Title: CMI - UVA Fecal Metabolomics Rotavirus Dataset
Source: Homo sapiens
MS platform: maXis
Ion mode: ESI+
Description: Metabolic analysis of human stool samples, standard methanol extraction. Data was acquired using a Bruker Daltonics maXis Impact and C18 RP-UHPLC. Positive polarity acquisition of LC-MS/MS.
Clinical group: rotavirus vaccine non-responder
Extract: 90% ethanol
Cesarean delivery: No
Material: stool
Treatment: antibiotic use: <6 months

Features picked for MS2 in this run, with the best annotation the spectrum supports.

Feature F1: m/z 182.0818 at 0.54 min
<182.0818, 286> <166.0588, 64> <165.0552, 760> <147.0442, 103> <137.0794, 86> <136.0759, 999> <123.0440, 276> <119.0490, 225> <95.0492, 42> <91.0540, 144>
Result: Level 2: Tyrosine | C9H11NO3 | [M+H]+ | NC(Cc1ccc(O)cc1)C(=O)O. Belongs to Organic acids and derivatives > Carboxylic acids and derivatives.
Peak assignments: m/z 91.0540 C7H7+ (loss of C2H5NO3) | m/z 95.0492 C6H7O+ (loss of C3H5NO2) | m/z 119.0490 C8H7O+ (loss of CH5NO2) | m/z 123.0440 C7H7O2+ (loss of C2H5NO) | m/z 136.0759 C8H10NO+ (loss of CH2O2) | m/z 147.0442 C9H7O2+ (loss of H2O + NH3) | m/z 165.0552 C9H9O3+ (loss of NH3) | m/z 182.0818 C9H12NO3+ precursor

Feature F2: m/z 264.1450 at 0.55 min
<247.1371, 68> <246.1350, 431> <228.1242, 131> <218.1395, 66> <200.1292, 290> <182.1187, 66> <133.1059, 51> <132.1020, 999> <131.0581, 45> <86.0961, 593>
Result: Ion C11H22NO6+, likely [M+H]+ of C11H21NO6; structure open. Likely class: Carboxylic acids and derivatives. (p = 0.98).
Peak assignments: m/z 86.0961 C5H12N+ | m/z 132.1020 C6H14NO2+ | m/z 182.1187 C10H16NO2+ (loss of CH6O4) | m/z 200.1292 C10H18NO3+ (loss of CH2O2 + H2O) | m/z 218.1395 C10H20NO4+ (loss of CH2O2) | m/z 228.1242 C11H18NO4+ (loss of 2 H2O) | m/z 246.1350 C11H20NO5+ (loss of H2O)
Candidates for C11H21NO6 [M+H]+, with the chance of each: CC(C)CC(NCC(=O)C(O)C(O)CO)C(=O)O (0.08) | CC(C)CC(NC1OC(CO)C(O)C1O)C(=O)O (in silico) (0.03) | CC(C)CC(NC(=O)CC(O)C(O)CO)C(=O)O (in silico) (0.03) | something else (0.86)

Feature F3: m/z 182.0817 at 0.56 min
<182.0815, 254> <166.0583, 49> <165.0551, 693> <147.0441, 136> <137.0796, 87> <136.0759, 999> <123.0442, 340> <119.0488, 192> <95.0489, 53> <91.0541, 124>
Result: The ion is C9H12NO3+. Likely class: Carboxylic acids and derivatives. (p = 1.00).
Peak assignments: m/z 91.0541 C7H7+ (loss of C2H5NO3) | m/z 95.0489 C6H7O+ (loss of C3H5NO2) | m/z 119.0488 C8H7O+ (loss of CH5NO2) | m/z 123.0442 C7H7O2+ (loss of C2H5NO) | m/z 136.0759 C8H10NO+ (loss of CH2O2) | m/z 147.0441 C9H7O2+ (loss of H2O + NH3) | m/z 165.0551 C9H9O3+ (loss of NH3) | m/z 182.0815 C9H12NO3+ precursor

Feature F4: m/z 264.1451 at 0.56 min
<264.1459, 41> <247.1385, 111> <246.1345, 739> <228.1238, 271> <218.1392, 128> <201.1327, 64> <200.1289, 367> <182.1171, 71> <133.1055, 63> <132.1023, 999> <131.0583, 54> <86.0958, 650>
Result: Ion C11H22NO6+, likely [M+H]+ of C11H21NO6; structure open. Likely class: Carboxylic acids and derivatives. (p = 0.98).
Peak assignments: m/z 86.0958 C5H12N+ | m/z 132.1023 C6H14NO2+ | m/z 182.1171 C10H16NO2+ (loss of CH6O4) | m/z 200.1289 C10H18NO3+ (loss of CH2O2 + H2O) | m/z 218.1392 C10H20NO4+ (loss of CH2O2) | m/z 228.1238 C11H18NO4+ (loss of 2 H2O) | m/z 246.1345 C11H20NO5+ (loss of H2O) | m/z 264.1459 C11H22NO6+ precursor
Candidates for C11H21NO6 [M+H]+, with the chance of each: CC(C)CC(NCC(=O)C(O)C(O)CO)C(=O)O (0.08) | CC(C)CC(NC1OC(CO)C(O)C1O)C(=O)O (in silico) (0.03) | CC(C)CC(NC(=O)CC(O)C(O)CO)C(=O)O (in silico) (0.03) | something else (0.86)

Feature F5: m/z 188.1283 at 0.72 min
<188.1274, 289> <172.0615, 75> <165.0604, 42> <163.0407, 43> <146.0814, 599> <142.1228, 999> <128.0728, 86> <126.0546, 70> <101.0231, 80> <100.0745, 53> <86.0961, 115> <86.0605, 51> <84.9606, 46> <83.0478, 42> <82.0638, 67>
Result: Ion C9H18NO3+, likely [M+H]+ of C9H17NO3; structure open. Likely class: Carboxylic acids and derivatives. (p = 0.92).
Peak assignments: m/z 86.0605 C4H8NO+ | m/z 86.0961 C5H12N+ | m/z 101.0231 C4H5O3+ (loss of C5H13N) | m/z 126.0546 C6H8NO2+ (loss of C3H10O) | m/z 142.1228 C8H16NO+ (loss of CH2O2) | m/z 146.0814 C6H12NO3+ (loss of C3H6) | m/z 188.1274 C9H18NO3+ precursor

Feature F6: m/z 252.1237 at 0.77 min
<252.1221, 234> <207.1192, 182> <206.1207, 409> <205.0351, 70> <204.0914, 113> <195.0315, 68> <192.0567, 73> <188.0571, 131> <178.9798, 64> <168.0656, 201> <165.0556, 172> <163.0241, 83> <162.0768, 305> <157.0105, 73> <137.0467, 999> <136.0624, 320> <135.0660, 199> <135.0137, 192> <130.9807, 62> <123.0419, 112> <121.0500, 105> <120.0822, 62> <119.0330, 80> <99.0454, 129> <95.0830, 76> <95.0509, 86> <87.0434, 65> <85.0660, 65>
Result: The ion is C13H18NO4+. (p = 0.90).
Peak assignments: m/z 87.0434 C4H7O2+ | m/z 119.0330 C4H7O4+ | m/z 121.0500 C4H9O4+ | m/z 135.0660 C5H11O4+ | m/z 137.0467 C7H7NO2+• | m/z 162.0768 C6H12NO4+ (loss of C7H6) | m/z 165.0556 C9H9O3+ (loss of C4H9NO) | m/z 168.0656 C8H10NO3+ (loss of C5H8O) | m/z 252.1221 C13H18NO4+ precursor

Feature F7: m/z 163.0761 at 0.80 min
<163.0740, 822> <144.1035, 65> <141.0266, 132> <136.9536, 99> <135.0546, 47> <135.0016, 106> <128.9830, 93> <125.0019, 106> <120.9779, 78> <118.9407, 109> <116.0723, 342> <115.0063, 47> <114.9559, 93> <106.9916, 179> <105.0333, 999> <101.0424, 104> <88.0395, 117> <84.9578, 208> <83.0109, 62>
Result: No annotation.

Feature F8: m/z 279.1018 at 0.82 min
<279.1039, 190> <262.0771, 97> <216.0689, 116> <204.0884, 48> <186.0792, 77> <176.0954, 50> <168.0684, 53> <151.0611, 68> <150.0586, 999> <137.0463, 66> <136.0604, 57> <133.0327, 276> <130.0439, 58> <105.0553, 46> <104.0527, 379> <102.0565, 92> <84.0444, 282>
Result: Formula C10H18N2O5S, ion [M+H]+. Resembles gamma-Glutamylmethionine (CSCCC(N=C(O)CCC(N)C(=O)O)C(=O)O) but not peak for peak; possibly an isomer. Class: Carboxylic acids and derivatives.
Peak assignments: m/z 84.0444 C4H6NO+ | m/z 104.0527 C4H10NS+ | m/z 133.0327 C5H9O2S+ | m/z 150.0586 C5H12NO2S+ | m/z 168.0684 C5H14NO3S+ | m/z 216.0689 C9H14NO3S+ (loss of CH5NO2) | m/z 279.1039 C10H19N2O5S+ precursor

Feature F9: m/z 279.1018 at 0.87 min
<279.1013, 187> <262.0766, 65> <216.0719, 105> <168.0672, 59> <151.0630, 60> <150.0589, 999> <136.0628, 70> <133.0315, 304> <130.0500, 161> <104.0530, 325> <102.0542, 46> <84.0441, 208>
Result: [M+H]+ of C10H18N2O5S. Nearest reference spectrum gamma-Glutamylmethionine, CSCCC(N=C(O)CCC(N)C(=O)O)C(=O)O; the fit is partial, so an isomer is as likely. (Organic acids and derivatives > Carboxylic acids and derivatives).
Peak assignments: m/z 84.0441 C4H6NO+ | m/z 102.0542 C4H8NO2+ | m/z 104.0530 C4H10NS+ | m/z 130.0500 C5H8NO3+ | m/z 133.0315 C5H9O2S+ | m/z 150.0589 C5H12NO2S+ | m/z 279.1013 C10H19N2O5S+ precursor

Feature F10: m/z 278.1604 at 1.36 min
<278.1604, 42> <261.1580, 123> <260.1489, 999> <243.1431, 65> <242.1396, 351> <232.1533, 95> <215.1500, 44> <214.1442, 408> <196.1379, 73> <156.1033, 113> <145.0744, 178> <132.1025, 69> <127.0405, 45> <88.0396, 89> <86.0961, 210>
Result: Ion C12H24NO6+, likely [M+H]+ of C12H23NO6; structure open. (p = 0.96).
Peak assignments: m/z 86.0961 C5H12N+ | m/z 88.0396 C3H6NO2+ | m/z 132.1025 C6H14NO2+ | m/z 214.1442 C11H20NO3+ (loss of CH2O2 + H2O) | m/z 242.1396 C12H20NO4+ (loss of 2 H2O) | m/z 260.1489 C12H22NO5+ (loss of H2O) | m/z 278.1604 C12H24NO6+ precursor

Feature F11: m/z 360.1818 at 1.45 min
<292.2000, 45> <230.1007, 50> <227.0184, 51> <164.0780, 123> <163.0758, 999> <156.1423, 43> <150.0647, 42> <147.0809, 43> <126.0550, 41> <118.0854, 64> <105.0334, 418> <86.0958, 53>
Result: The ion is C20H26NO5+. (p = 0.98).
Peak assignments: m/z 86.0958 C5H12N+ | m/z 105.0334 C7H5O+ | m/z 118.0854 C5H12NO2+ | m/z 126.0550 C6H8NO2+ | m/z 147.0809 C10H11O+ | m/z 163.0758 C10H11O2+

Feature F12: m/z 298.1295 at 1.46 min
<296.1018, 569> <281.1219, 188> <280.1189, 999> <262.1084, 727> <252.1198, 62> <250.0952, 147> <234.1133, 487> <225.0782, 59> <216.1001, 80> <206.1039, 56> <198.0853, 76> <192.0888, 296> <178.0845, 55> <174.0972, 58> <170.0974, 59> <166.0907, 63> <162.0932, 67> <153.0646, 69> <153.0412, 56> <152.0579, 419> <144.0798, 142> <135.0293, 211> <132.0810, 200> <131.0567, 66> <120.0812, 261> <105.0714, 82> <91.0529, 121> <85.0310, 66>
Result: Ion C14H20NO6+, likely [M+H]+ of C14H19NO6; structure open. Likely class: Carboxylic acids and derivatives. (p = 0.95).
Peak assignments: m/z 120.0812 C8H10N+ | m/z 132.0810 C9H10N+ | m/z 135.0293 C4H7O5+ | m/z 170.0974 C12H12N+ | m/z 234.1133 C13H16NO3+ (loss of CH2O2 + H2O) | m/z 262.1084 C14H16NO4+ (loss of 2 H2O) | m/z 280.1189 C14H18NO5+ (loss of H2O)
Candidates for C14H19NO6 [M+H]+, with the chance of each: O=C(O)C(Cc1ccccc1)NCC1(O)OCC(O)C1O (0.22) | O=C(O)C(Cc1ccccc1)NCC(=O)C(O)C(O)CO (0.10) | something else (0.68)

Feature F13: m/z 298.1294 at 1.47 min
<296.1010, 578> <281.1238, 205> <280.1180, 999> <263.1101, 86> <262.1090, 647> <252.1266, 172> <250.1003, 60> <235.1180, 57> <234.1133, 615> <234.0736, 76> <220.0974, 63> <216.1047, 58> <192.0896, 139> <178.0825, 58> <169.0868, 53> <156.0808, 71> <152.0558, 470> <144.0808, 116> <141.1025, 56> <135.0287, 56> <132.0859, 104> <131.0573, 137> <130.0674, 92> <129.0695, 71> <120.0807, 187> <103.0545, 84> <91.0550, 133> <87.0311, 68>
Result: Ion C14H20NO6+, likely [M+H]+ of C14H19NO6; structure open. Likely class: Carboxylic acids and derivatives. (p = 0.96).
Peak assignments: m/z 91.0550 C7H7+ | m/z 103.0545 C8H7+ | m/z 120.0807 C8H10N+ | m/z 129.0695 C10H9+ | m/z 135.0287 C4H7O5+ | m/z 144.0808 C10H10N+ | m/z 152.0558 C4H10NO5+ | m/z 156.0808 C11H10N+ | m/z 169.0868 C9H13O3+ | m/z 220.0974 C12H14NO3+ (loss of C2H6O3) | m/z 234.1133 C13H16NO3+ (loss of CH2O2 + H2O) | m/z 280.1180 C14H18NO5+ (loss of H2O)
Candidates for C14H19NO6 [M+H]+, with the chance of each: O=C(O)C(Cc1ccccc1)NCC1(O)OCC(O)C1O (0.22) | O=C(O)C(Cc1ccccc1)NCC(=O)C(O)C(O)CO (0.10) | something else (0.68)

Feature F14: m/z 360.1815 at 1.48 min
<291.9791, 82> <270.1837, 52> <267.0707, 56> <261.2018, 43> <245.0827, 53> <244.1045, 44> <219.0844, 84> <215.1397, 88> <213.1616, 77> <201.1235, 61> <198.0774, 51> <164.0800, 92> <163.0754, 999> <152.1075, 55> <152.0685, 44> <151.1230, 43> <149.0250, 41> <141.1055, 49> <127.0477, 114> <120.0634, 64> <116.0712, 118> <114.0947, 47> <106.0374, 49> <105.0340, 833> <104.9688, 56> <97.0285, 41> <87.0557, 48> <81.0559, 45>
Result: The ion is C20H26NO5+. (p = 0.92).
Peak assignments: m/z 97.0285 C5H5O2+ | m/z 105.0340 C7H5O+ | m/z 116.0712 C5H10NO2+ | m/z 152.1075 C9H14NO+ | m/z 163.0754 C10H11O2+
Candidates for C20H22O5 [M+NH4]+, with the chance of each: Di(propylene glycol) dibenzoate, CC(COCC(C)OC(=O)c1ccccc1)OC(=O)c1ccccc1 (0.20) | 2-(2-benzoyloxypropoxy)propyl benzoate, CC(COC(=O)c1ccccc1)OCC(C)OC(=O)c1ccccc1 (0.05) | 3-(2-benzoyloxypropoxy)propyl benzoate, CC(COCCCOC(=O)c1ccccc1)OC(=O)c1ccccc1 (0.04) | something else (0.71)

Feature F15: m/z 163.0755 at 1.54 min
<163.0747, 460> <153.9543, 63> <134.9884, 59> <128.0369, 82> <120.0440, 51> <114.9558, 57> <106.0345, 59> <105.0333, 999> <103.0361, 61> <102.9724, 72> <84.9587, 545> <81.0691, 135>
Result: The ion is C10H11O2+. (p = 0.99).
Peak assignments: m/z 81.0691 C6H9+ (loss of C4H2O2) | m/z 105.0333 C7H5O+ (loss of C3H6O) | m/z 163.0747 C10H11O2+ precursor
Candidates for C10H12O3 [M+H-H2O]+, with the chance of each: 2-hydroxypropyl benzoate, CC(O)COC(=O)c1ccccc1 (0.06) | 3-hydroxypropyl benzoate, O=C(OCCCO)c1ccccc1 (0.04) | something else (0.90)

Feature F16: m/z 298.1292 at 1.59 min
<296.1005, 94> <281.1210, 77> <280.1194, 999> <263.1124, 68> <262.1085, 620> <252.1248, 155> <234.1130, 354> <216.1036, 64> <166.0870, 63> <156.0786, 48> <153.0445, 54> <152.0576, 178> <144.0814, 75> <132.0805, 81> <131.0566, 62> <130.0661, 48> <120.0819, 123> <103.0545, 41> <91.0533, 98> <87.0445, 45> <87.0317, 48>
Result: Ion C14H20NO6+, likely [M+H]+ of C14H19NO6; structure open. Likely class: Carboxylic acids and derivatives. (p = 0.97).
Peak assignments: m/z 87.0445 C4H7O2+ | m/z 91.0533 C7H7+ | m/z 103.0545 C8H7+ | m/z 120.0819 C8H10N+ | m/z 130.0661 C9H8N+ | m/z 132.0805 C9H10N+ | m/z 144.0814 C10H10N+ | m/z 166.0870 C9H12NO2+ | m/z 234.1130 C13H16NO3+ (loss of CH2O2 + H2O) | m/z 262.1085 C14H16NO4+ (loss of 2 H2O) | m/z 280.1194 C14H18NO5+ (loss of H2O)
Candidates for C14H19NO6 [M+H]+, with the chance of each: O=C(O)C(Cc1ccccc1)NCC1(O)OCC(O)C1O (0.22) | O=C(O)C(Cc1ccccc1)NCC(=O)C(O)C(O)CO (0.10) | something else (0.68)

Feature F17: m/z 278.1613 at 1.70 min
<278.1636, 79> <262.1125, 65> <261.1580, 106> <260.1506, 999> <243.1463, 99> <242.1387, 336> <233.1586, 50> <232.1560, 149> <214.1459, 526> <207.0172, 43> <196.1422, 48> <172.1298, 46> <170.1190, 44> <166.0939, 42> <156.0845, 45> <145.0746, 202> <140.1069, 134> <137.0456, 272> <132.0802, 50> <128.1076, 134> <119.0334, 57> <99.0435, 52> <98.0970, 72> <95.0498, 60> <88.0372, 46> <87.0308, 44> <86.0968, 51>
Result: Ion C12H24NO6+, likely [M+H]+ of C12H23NO6; structure open. (p = 0.94).
Peak assignments: m/z 86.0968 C5H12N+ | m/z 95.0498 C6H7O+ | m/z 98.0970 C6H12N+ | m/z 99.0435 C5H7O2+ | m/z 119.0334 C4H7O4+ | m/z 128.1076 C7H14NO+ | m/z 132.0802 C9H10N+ | m/z 137.0456 C4H9O5+ | m/z 140.1069 C8H14NO+ | m/z 242.1387 C12H20NO4+ (loss of 2 H2O) | m/z 260.1506 C12H22NO5+ (loss of H2O)

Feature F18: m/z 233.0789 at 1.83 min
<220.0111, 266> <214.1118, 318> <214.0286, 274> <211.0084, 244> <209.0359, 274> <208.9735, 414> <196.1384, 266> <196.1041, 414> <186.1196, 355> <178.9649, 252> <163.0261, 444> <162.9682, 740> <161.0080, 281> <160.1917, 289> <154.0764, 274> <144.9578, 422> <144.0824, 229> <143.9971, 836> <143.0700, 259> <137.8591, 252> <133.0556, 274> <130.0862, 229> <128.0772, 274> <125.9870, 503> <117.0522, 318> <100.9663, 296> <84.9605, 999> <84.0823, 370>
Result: No confident match or formula.

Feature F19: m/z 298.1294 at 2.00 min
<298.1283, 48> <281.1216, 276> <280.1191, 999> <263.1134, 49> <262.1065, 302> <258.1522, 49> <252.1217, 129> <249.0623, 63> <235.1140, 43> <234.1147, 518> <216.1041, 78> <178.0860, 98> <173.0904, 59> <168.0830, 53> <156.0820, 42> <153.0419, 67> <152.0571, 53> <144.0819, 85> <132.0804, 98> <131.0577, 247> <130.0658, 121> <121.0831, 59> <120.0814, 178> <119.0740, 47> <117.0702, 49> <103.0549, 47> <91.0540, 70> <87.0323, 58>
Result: Ion C14H20NO6+, likely [M+H]+ of C14H19NO6; structure open. Likely class: Carboxylic acids and derivatives. (p = 0.94).
Peak assignments: m/z 91.0540 C7H7+ | m/z 103.0549 C8H7+ | m/z 117.0702 C9H9+ | m/z 120.0814 C8H10N+ | m/z 130.0658 C9H8N+ | m/z 132.0804 C9H10N+ | m/z 144.0819 C10H10N+ | m/z 178.0860 C10H12NO2+ | m/z 262.1065 C14H16NO4+ (loss of 2 H2O) | m/z 280.1191 C14H18NO5+ (loss of H2O) | m/z 298.1283 C14H20NO6+ precursor
Candidates for C14H19NO6 [M+H]+, with the chance of each: O=C(O)C(Cc1ccccc1)NCC1(O)OCC(O)C1O (0.24) | O=C(O)C(Cc1ccccc1)NCC(=O)C(O)C(O)CO (0.19) | something else (0.57)

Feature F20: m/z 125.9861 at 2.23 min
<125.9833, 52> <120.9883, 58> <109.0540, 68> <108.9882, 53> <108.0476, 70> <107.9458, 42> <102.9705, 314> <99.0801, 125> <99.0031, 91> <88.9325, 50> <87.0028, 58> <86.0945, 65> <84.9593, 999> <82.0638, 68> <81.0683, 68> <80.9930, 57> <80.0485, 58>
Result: No annotation.
